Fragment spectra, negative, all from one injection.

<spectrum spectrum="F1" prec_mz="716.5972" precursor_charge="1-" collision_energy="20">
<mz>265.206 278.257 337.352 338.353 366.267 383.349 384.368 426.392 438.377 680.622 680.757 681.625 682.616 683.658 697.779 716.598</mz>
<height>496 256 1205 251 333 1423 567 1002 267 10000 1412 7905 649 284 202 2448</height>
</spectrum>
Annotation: Likely formula C42H83NO5 ([M+Cl]-, ion C42H83ClNO5-). Class: Sphingolipids. Observed at 5.7 min.
Peak assignments: 716.598 = precursor | 680.622 = C42H82NO5- (loss of HCl) | 426.392 = C27H53ClN- | 383.349 = C25H48Cl-

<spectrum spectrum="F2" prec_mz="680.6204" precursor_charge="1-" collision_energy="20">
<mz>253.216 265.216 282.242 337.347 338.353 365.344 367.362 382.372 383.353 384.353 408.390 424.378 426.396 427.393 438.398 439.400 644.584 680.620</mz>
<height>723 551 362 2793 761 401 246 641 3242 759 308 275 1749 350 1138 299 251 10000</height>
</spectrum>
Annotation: Likely formula C42H83NO5 ([M-H]-, ion C42H82NO5-). Class: Sphingolipids. Observed at 5.7 min.
Peak assignments: 680.620 = precursor | 438.398 = C27H52NO3- | 426.396 = C26H52NO3- | 424.378 = C26H50NO3- | 383.353 = C24H47O3- | 382.372 = C24H48NO2- | 367.362 = C24H47O2- | 365.344 = C24H45O2- | 337.347 = C23H45O- | 265.216 = C17H29O2- | 253.216 = C16H29O2-

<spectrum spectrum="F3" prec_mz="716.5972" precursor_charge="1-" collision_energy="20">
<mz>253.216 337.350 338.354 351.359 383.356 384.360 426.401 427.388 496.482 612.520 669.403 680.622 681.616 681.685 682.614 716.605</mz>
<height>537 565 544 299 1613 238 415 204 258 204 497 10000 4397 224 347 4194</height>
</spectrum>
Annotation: Likely formula C42H83NO5 ([M+Cl]-, ion C42H83ClNO5-). Class: Sphingolipids. Observed at 5.7 min.
Peak assignments: 716.605 = precursor | 680.622 = C42H82NO5- (loss of HCl) | 383.356 = C24H47O3- | 337.350 = C23H45O- | 253.216 = C16H29O2-

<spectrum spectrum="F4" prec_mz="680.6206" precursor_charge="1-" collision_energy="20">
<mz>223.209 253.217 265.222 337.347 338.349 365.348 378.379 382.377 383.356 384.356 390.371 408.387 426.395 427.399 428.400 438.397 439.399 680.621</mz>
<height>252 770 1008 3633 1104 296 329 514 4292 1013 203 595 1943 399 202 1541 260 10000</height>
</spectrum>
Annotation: Likely formula C42H83NO5 ([M-H]-, ion C42H82NO5-). Class: Sphingolipids. Observed at 5.7 min.
Peak assignments: 680.621 = precursor | 438.397 = C27H52NO3- | 426.395 = C26H52NO3- | 408.387 = C26H50NO2- | 383.356 = C24H47O3- | 337.347 = C23H45O- | 253.217 = C16H29O2- | 223.209 = C15H27O-

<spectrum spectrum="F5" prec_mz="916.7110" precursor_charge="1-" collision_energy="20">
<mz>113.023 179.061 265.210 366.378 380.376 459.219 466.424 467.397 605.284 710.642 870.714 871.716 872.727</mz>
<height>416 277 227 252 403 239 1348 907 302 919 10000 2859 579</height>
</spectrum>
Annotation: The ion is C51H98NO12-. Class: Sphingolipids. Observed at 5.7 min.
Peak assignments: 872.727 = C50H98NO10- (loss of CO2) | 870.714 = C50H96NO10- (loss of CH2O2) | 466.424 = C29H56NO3-

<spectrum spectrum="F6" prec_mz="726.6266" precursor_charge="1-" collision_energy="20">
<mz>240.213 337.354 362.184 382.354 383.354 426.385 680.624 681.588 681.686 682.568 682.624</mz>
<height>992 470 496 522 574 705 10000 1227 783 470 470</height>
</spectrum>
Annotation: The ion is C43H84NO7-. Class: Sphingolipids. Observed at 5.7 min.
Peak assignments: 682.568 = C40H76NO7- (loss of C3H8) | 680.624 = C42H82NO5- (loss of CH2O2) | 383.354 = C24H47O3-

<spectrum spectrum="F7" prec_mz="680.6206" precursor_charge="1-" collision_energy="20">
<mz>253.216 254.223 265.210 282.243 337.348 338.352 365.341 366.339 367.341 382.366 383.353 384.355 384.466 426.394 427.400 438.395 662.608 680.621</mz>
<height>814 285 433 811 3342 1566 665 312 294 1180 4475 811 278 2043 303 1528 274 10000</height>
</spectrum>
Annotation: Likely formula C42H83NO5 ([M-H]-, ion C42H82NO5-). Class: Sphingolipids. Observed at 5.8 min.
Peak assignments: 680.621 = precursor | 662.608 = C42H80NO4- (loss of H2O) | 438.395 = C27H52NO3- | 426.394 = C26H52NO3- | 383.353 = C24H47O3- | 367.341 = C27H43- | 366.339 = C23H44NO2- | 365.341 = C24H45O2- | 337.348 = C23H45O- | 282.243 = C17H32NO2- | 253.216 = C16H29O2-

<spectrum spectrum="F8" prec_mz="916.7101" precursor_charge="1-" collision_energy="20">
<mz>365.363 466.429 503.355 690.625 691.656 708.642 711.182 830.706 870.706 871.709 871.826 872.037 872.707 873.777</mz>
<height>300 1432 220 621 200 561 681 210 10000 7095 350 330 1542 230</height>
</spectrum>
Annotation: The ion is C51H98NO12-. Class: Sphingolipids. Observed at 5.8 min.
Peak assignments: 870.706 = C50H96NO10- (loss of CH2O2) | 690.625 = C40H84NO7- | 466.429 = C29H56NO3-

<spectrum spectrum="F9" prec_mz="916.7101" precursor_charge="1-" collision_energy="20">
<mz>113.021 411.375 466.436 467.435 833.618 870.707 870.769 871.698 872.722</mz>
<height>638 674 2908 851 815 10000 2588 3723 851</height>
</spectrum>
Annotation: The ion is C51H98NO12-. Class: Sphingolipids. Observed at 5.8 min.
Peak assignments: 872.722 = C50H98NO10- (loss of CO2) | 871.698 = C50H95O11- (loss of CH3NO) | 870.707 = C50H96NO10- (loss of CH2O2)

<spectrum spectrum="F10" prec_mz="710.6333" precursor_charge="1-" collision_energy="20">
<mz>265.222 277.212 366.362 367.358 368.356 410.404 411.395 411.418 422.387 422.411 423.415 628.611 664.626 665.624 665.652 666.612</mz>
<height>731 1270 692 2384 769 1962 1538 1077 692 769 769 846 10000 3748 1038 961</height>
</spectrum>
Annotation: The ion is C43H84NO6-. Class: Sphingolipids. Observed at 5.9 min.
Peak assignments: 666.612 = C41H80NO5- (loss of C2H4O) | 664.626 = C42H82NO4- (loss of CH2O2) | 628.611 = C42H78NO2- (loss of CH6O4) | 410.404 = C26H52NO2- | 368.356 = C23H46NO2- | 367.358 = C24H47O2-

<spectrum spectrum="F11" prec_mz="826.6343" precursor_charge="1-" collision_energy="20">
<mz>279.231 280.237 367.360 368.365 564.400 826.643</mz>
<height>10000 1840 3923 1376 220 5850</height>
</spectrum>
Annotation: Likely formula C47H90NO8P ([M-H]-, ion C47H89NO8P-). Class: Glycerophospholipids. Observed at 6.0 min.
Peak assignments: 826.643 = precursor | 367.360 = C24H47O2- | 279.231 = C18H31O2-

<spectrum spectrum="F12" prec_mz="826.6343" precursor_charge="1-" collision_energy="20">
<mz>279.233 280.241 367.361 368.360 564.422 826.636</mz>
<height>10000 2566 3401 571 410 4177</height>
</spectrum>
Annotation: Likely formula C47H90NO8P ([M-H]-, ion C47H89NO8P-). Class: Glycerophospholipids. Observed at 6.0 min.
Peak assignments: 826.636 = precursor | 564.422 = C33H59NO4P- | 367.361 = C24H47O2- | 279.233 = C18H31O2-

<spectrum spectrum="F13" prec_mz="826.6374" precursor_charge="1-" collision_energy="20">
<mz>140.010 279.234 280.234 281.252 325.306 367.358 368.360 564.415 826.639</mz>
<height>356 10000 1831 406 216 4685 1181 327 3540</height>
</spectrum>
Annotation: The ion is C47H89NO8P-. Class: Glycerophospholipids. Observed at 6.0 min.
Peak assignments: 826.639 = precursor | 367.358 = C24H47O2- | 281.252 = C18H33O2- | 279.234 = C18H31O2-

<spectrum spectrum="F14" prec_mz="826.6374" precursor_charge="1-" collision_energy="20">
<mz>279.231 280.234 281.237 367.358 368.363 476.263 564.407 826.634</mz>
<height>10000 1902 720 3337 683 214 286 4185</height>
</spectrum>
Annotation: Likely formula C47H90NO8P ([M-H]-, ion C47H89NO8P-). Class: Glycerophospholipids. Observed at 6.0 min.
Peak assignments: 826.634 = precursor | 367.358 = C24H47O2- | 279.231 = C18H31O2-

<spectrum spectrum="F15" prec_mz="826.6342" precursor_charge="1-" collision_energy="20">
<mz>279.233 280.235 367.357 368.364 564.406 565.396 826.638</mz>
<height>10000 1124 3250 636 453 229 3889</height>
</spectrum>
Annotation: The ion is C47H89NO8P-. Class: Glycerophospholipids. Observed at 6.0 min.
Peak assignments: 826.638 = precursor | 564.406 = C29H59NO7P- | 367.357 = C24H47O2- | 279.233 = C18H31O2-

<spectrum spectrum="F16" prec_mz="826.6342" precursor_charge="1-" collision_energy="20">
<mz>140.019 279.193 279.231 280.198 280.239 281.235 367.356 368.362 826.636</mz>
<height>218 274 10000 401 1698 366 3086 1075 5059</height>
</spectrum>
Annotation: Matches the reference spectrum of PE 18:2_24:0: C47H90NO8P, ion [M-H]-. Chain lengths come from the fragments; sn-positions and double-bond positions are open. Compound class: phosphatidylethanolamine. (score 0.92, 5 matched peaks). Observed at 6.0 min.
Peak assignments: 826.636 = precursor | 367.356 = C24H47O2-

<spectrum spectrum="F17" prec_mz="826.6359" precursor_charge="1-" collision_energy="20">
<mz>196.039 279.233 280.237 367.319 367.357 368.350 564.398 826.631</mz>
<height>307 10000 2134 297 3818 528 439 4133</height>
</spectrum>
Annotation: Fragments are those of a phosphatidylethanolamine. Mass fits PE 18:2_24:0, C47H90NO8P, as [M-H]-. Observed at 6.1 min.
Peak assignments: 826.631 = precursor | 367.357 = C24H47O2- | 279.233 = C18H31O2-

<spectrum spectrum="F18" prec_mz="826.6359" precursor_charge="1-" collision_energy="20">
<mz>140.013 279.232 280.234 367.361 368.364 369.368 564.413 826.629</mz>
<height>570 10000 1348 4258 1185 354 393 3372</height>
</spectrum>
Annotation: Head-group and chain ions give phosphatidylethanolamine: PE 18:2_24:0, C47H90NO8P, [M-H]-. Observed at 6.1 min.
Peak assignments: 826.629 = precursor | 367.361 = C24H47O2- | 279.232 = C18H31O2-

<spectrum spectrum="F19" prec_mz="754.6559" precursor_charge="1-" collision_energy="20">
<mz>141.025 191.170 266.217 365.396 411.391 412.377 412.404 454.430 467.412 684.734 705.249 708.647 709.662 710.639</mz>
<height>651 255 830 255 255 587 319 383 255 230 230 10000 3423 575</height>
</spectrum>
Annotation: The ion is C45H88NO7-. Class: Sphingolipids. Observed at 6.1 min.
Peak assignments: 708.647 = C44H86NO5- (loss of CH2O2)

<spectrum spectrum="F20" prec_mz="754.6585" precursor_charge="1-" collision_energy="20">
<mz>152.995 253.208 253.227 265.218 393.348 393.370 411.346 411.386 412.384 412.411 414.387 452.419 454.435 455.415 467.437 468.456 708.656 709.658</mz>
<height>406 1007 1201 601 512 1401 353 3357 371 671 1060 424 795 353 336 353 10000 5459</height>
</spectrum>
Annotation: The ion is C45H88NO7-. Class: Sphingolipids. Observed at 6.2 min.
Peak assignments: 708.656 = C44H86NO5- (loss of CH2O2) | 411.386 = C26H51O3- | 265.218 = C17H29O2-

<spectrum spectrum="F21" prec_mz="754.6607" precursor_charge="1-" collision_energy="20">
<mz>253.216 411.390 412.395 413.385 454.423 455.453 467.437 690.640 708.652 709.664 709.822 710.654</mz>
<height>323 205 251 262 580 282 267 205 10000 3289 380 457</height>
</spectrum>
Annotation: The ion is C45H88NO7-. Class: Sphingolipids. Observed at 6.2 min.
Peak assignments: 708.652 = C44H86NO5- (loss of CH2O2)

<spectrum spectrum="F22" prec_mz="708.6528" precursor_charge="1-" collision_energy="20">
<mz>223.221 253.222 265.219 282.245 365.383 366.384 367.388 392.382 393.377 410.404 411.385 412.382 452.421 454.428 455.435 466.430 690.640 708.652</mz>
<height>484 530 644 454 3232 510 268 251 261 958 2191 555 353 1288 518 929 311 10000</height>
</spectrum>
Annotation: The ion is C44H86NO5-. Class: Sphingolipids. Observed at 6.2 min.
Peak assignments: 708.652 = precursor | 690.640 = C44H84NO4- (loss of H2O) | 466.430 = C29H56NO3- | 454.428 = C28H56NO3- | 412.382 = C25H50NO3- | 411.385 = C26H51O3- | 410.404 = C26H52NO2- | 393.377 = C26H49O2- | 365.383 = C25H49O- | 282.245 = C17H32NO2- | 265.219 = C17H29O2-

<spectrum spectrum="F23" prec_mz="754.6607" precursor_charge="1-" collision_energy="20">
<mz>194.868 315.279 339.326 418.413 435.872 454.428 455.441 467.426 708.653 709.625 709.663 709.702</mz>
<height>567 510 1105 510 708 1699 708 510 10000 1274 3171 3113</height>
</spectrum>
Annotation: The ion is C45H88NO7-. Class: Sphingolipids. Observed at 6.2 min.
Peak assignments: 708.653 = C44H86NO5- (loss of CH2O2) | 454.428 = C28H56NO3- | 339.326 = C22H43O2-

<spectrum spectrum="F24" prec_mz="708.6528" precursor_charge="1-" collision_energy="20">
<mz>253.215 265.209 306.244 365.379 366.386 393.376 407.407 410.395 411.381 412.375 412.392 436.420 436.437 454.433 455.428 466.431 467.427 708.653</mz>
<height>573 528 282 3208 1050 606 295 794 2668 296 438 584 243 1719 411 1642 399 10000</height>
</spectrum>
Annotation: The ion is C44H86NO5-. Another ion of the same compound would help confirm this. Observed at 6.2 min.
Peak assignments: 708.653 = precursor | 466.431 = C29H56NO3- | 436.420 = C28H54NO2- | 393.376 = C26H49O2- | 365.379 = C25H49O- | 306.244 = C19H32NO2-

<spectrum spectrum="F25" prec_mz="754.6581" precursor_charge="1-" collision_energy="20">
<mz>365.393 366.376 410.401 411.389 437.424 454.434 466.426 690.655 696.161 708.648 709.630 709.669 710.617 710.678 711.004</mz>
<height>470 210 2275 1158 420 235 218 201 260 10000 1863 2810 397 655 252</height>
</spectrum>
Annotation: The ion is C45H88NO7-. Class: Sphingolipids. Observed at 6.2 min.
Peak assignments: 708.648 = C44H86NO5- (loss of CH2O2) | 410.401 = C26H52NO2-

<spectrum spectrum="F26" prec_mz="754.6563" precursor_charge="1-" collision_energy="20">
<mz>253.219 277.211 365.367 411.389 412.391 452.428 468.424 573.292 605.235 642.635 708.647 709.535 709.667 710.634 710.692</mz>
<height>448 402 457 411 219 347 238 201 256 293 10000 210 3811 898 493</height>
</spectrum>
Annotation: The ion is C45H88NO7-. Class: Sphingolipids. Observed at 6.2 min.
Peak assignments: 710.634 = C43H84NO6- (loss of C2H4O) | 708.647 = C44H86NO5- (loss of CH2O2) | 253.219 = C16H29O2-

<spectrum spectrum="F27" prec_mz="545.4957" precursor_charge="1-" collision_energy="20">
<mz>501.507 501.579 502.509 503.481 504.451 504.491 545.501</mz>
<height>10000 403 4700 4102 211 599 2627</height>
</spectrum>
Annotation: Likely formula C36H66O3 ([M-H]-, ion C36H65O3-). Observed at 6.5 min.
Possible structures for C36H66O3 [M-H]- (probability): CCCCCCCCCCCCCCCCCCCCCCCCCCCCCCCc1cc(O)cc(=O)o1 (in silico) (0.12) | none of these (0.88)
Peak assignments: 545.501 = precursor | 503.481 = C34H63O2- (loss of C2H2O) | 501.507 = C35H65O- (loss of CO2)

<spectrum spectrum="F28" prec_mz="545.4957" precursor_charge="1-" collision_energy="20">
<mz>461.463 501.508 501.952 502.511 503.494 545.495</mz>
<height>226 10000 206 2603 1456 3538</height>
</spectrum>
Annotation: Likely formula C36H66O3 ([M-H]-, ion C36H65O3-). Class: Pyrans. Observed at 6.5 min.
Possible structures for C36H66O3 [M-H]- (probability): CCCCCCCCCCCCCCCCCCCCCCCCCCCCCCCc1cc(O)cc(=O)o1 (in silico) (0.12) | none of these (0.88)
Peak assignments: 545.495 = precursor | 501.508 = C35H65O- (loss of CO2)

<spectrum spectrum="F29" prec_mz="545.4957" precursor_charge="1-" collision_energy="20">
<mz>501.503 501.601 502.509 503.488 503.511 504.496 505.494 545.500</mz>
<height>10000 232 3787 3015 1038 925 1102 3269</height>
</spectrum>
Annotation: Likely formula C36H66O3 ([M-H]-, ion C36H65O3-). Class: Pyrans. Observed at 6.5 min.
Possible structures for C36H66O3 [M-H]- (probability): CCCCCCCCCCCCCCCCCCCCCCCCCCCCCCCc1cc(O)cc(=O)o1 (in silico) (0.12) | none of these (0.88)
Peak assignments: 545.500 = precursor | 503.488 = C34H63O2- (loss of C2H2O) | 501.503 = C35H65O- (loss of CO2)

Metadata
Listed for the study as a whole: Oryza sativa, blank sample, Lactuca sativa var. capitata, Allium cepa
MS platform: Waters Xevo G2 Q-Tof
This injection: growth med: soil (promix and vermiculite); tissue: leaf, stem; organism: Stevia rebaudiana
Project: Food lipidomics for 155 agricultural plant products
